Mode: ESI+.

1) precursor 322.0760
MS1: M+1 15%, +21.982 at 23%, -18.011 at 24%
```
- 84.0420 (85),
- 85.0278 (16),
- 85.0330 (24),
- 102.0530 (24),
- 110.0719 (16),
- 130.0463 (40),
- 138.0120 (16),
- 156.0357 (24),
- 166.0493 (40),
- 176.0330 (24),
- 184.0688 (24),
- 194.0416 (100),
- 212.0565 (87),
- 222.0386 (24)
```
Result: Likely formula C11H15NO10 ([M+H]+, ion C11H16NO10+). Eluted at 484 s.
Chance of each structure for C11H15NO10 [M+H]+: O=C(O)CCC(NC(=O)CC(O)(CC(=O)O)C(=O)O)C(=O)O: 0.30 | O=C(O)CCC(NC(=O)C(O)(CC(=O)O)CC(=O)O)C(=O)O: 0.23 | NC(CCC(=O)O)C(=O)OC(CC(=O)O)(CC(=O)O)C(=O)O: 0.05 | not listed: 0.42
Fragment ions: 85.0278 = C4H5O2+ | 166.0493 = C8H8NO3+ | 176.0330 = C9H6NO3+ | 212.0565 = C9H10NO5+ | 222.0386 = C10H8NO5+

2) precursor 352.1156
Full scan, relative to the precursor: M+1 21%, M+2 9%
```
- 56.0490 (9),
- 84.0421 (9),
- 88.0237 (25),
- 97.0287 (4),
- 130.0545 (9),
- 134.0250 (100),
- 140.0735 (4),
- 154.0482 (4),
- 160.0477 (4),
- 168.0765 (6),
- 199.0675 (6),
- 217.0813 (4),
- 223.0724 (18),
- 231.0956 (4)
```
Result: Ion formula C12H22N3O7S+; adduct and structure open. Eluted at 481 s.
Fragment ions: 56.0490 = C3H6N+ | 97.0287 = C5H5O2+ | 134.0250 = C7H4NO2+ | 154.0482 = C7H8NO3+ | 168.0765 = C7H10N3O2+ | 217.0813 = C8H13N2O5+ | 231.0956 = C9H15N2O5+

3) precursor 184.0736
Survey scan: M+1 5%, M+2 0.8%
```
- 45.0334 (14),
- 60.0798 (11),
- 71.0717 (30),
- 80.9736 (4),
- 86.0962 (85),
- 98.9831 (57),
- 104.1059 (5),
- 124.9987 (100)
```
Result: Ion formula C5H15NO4P+; adduct and structure open. Eluted at 496 s.
Fragment ions: 45.0334 = C2H5O+ | 60.0798 = C3H10N+ | 86.0962 = C5H12N+ (H3PO4 lost) | 98.9831 = H4O4P+ (C5H11N lost) | 104.1059 = C5H14NO+ (HPO3 lost) | 124.9987 = C2H6O4P+ (C3H9N lost)

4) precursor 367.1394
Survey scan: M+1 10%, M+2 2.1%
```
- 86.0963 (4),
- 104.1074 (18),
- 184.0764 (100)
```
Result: Ion formula C10H29N2O8P2+; adduct and structure open. Another ion of the same compound would help confirm this. Eluted at 496 s.
Fragment ions: 86.0963 = C5H12N+ | 104.1074 = C5H14NO+

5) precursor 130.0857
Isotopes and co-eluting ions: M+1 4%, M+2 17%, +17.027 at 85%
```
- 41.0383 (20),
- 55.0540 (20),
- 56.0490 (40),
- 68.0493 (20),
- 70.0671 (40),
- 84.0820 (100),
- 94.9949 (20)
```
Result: Likely formula C6H11NO2 ([M+H]+, ion C6H12NO2+). Eluted at 485 s.
Chance of each structure for C6H11NO2 [M+H]+: Pipecolic acid, O=C(O)C1CCCCN1: 0.40 | 3-propylaziridine-2-carboxylic acid, CCCC1NC1C(=O)O: 0.03 | not listed: 0.57
Fragment ions: 41.0383 = C3H5+ (C3H7NO2 lost) | 55.0540 = C4H7+ (C2H5NO2 lost) | 56.0490 = C3H6N+ (C3H6O2 lost) | 68.0493 = C4H6N+ (C2H6O2 lost) | 84.0820 = C5H10N+ (CH2O2 lost)

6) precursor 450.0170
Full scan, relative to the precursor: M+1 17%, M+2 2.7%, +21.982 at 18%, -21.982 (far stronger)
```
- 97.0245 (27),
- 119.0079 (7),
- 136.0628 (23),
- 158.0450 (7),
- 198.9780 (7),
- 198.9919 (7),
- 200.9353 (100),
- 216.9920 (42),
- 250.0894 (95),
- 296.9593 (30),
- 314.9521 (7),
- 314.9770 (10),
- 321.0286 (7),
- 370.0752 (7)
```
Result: Level 2: Adenosine 5'-diphosphate | C10H15N5O10P2 | [M+Na]+ | Nc1ncnc2c1ncn2C1OC(COP(=O)(O)OP(=O)(O)O)C(O)C1O. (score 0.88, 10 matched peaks). Eluted at 469 s.
Fragment ions: 119.0079 = C2H3N2O4+ | 250.0894 = C8H13N5NaO3+

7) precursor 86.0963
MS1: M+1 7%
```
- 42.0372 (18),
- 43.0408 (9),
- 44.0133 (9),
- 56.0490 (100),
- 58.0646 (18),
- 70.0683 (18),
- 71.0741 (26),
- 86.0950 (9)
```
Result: Ion formula C5H12N+; adduct and structure open. May be an in-source fragment. Eluted at 497 s.
Fragment ions: 56.0490 = C3H6N+ (C2H6 lost) | 58.0646 = C3H8N+ (C2H4 lost) | 86.0950 = C5H12N+ precursor

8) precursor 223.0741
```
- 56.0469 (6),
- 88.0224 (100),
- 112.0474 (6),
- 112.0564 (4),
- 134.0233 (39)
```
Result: [M+H]+, C7H14N2O4S, NC(CCSCC(N)C(=O)O)C(=O)O, Cystathionine [level 2]. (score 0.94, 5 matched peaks). Eluted at 474 s.
Fragment ions: 88.0224 = C3H6NS+

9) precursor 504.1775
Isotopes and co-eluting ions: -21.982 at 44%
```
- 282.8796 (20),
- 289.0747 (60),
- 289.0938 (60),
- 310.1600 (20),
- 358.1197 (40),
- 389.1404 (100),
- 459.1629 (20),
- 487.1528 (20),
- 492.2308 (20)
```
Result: Likely formula C18H31N3O12 ([M+Na]+, ion C18H31N3NaO12+). Another ion of the same compound would help confirm this. Eluted at 460 s.
Fragment ions: 289.0747 = C8H17O11+ | 358.1197 = C12H21N3NaO8+ | 487.1528 = C18H28N2NaO12+ (NH3 lost)

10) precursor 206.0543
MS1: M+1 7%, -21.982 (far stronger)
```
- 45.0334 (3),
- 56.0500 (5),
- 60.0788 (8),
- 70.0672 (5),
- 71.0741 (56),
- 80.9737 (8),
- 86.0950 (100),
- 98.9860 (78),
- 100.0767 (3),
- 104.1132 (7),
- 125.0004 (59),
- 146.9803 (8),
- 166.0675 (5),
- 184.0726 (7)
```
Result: Ion formula C5H14NNaO4P+; adduct and structure open. Another ion of the same compound would help confirm this. Eluted at 493 s.
Fragment ions: 56.0500 = C3H6N+ | 80.9737 = H2O3P+ | 86.0950 = C5H12N+ | 125.0004 = C2H6O4P+ (C3H8NNa lost) | 146.9803 = C2H5NaO4P+ (C3H9N lost)

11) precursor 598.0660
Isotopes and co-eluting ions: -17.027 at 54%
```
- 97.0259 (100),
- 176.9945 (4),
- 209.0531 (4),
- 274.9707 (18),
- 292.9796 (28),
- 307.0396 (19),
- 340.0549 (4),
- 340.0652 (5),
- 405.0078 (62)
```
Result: Likely formula C15H22N2O18P2 ([M+NH4]+, ion C15H26N3O18P2+). Eluted at 483 s.
Chance of each structure for C15H22N2O18P2 [M+NH4]+: Uridine 5'-diphosphoglucuronic acid, O=C(O)C1OC(OP(=O)(O)OP(=O)(O)OCC2OC(n3ccc(=O)[nH]c3=O)C(O)C2O)C(O)C(O)C1O: 0.30 | O=CC(O)C(O)C(O)C(O)C(=O)OP(=O)(OCC1OC(n2ccc(=O)[nH]c2=O)C(O)C1O)OP(=O)(O)O: 0.07 | O=C(O)C1OC(OC2C(COP(=O)(O)OP(=O)(O)O)OC(n3ccc(=O)[nH]c3=O)C2O)C(O)C(O)C1O: 0.06 | O=C(O)C1OC(O)C(OP(=O)(O)OP(=O)(O)OCC2OC(n3ccc(=O)[nH]c3=O)C(O)C2O)C(O)C1O: 0.05 | not listed: 0.52

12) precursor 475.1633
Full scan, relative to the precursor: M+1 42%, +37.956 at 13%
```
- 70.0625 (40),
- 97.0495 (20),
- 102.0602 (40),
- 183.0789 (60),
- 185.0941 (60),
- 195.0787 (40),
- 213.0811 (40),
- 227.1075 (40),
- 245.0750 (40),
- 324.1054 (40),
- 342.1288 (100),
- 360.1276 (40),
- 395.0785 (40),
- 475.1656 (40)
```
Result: No confident match or formula. Eluted at 485 s.

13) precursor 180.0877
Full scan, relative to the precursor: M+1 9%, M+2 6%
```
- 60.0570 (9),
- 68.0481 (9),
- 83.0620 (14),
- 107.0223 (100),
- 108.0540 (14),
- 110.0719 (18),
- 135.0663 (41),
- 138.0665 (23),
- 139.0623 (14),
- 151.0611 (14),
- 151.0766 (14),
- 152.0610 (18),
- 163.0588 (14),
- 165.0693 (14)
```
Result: Ion formula C7H10N5O+; adduct and structure open. Eluted at 484 s.
Chance of each structure for C7H9N5O [M+H]+: 7-deaza-7-aminomethyl-guanine, NCc1c[nH]c2[nH]c(N)nc(=O)c12: 0.07 | 2-amino-7-methyl-6,7-dihydro-3H-pteridin-4-one, CC1CN=c2c(nc(N)[nH]c2=O)=N1: 0.04 | 2-amino-7-methyl-7,8-dihydro-3H-pteridin-4-one, CC1C=Nc2c(nc(N)[nH]c2=O)N1: 0.03 | not listed: 0.86
Fragment ions: 68.0481 = C4H6N+ | 108.0540 = C5H6N3+ (C2H4N2O lost) | 110.0719 = C5H8N3+ (C2H2N2O lost) | 135.0663 = C6H7N4+ (CH3NO lost) | 138.0665 = C6H8N3O+ (CH2N2 lost) | 139.0623 = C5H7N4O+ (C2H3N lost) | 151.0611 = C6H7N4O+ (CH3N lost)

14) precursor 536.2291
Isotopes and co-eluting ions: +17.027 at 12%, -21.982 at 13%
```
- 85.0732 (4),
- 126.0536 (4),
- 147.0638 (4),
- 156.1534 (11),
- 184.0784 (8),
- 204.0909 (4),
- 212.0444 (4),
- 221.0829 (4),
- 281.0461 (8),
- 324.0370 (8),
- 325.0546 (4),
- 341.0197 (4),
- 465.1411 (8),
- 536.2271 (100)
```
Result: No confident match or formula. Eluted at 468 s.

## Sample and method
Source: Homo sapiens
MS platform: ABI Sciex 6600 TripleTOF
Strain: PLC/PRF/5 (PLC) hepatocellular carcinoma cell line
Material: Cultured cells
Genotype: circLARP2 knockout
This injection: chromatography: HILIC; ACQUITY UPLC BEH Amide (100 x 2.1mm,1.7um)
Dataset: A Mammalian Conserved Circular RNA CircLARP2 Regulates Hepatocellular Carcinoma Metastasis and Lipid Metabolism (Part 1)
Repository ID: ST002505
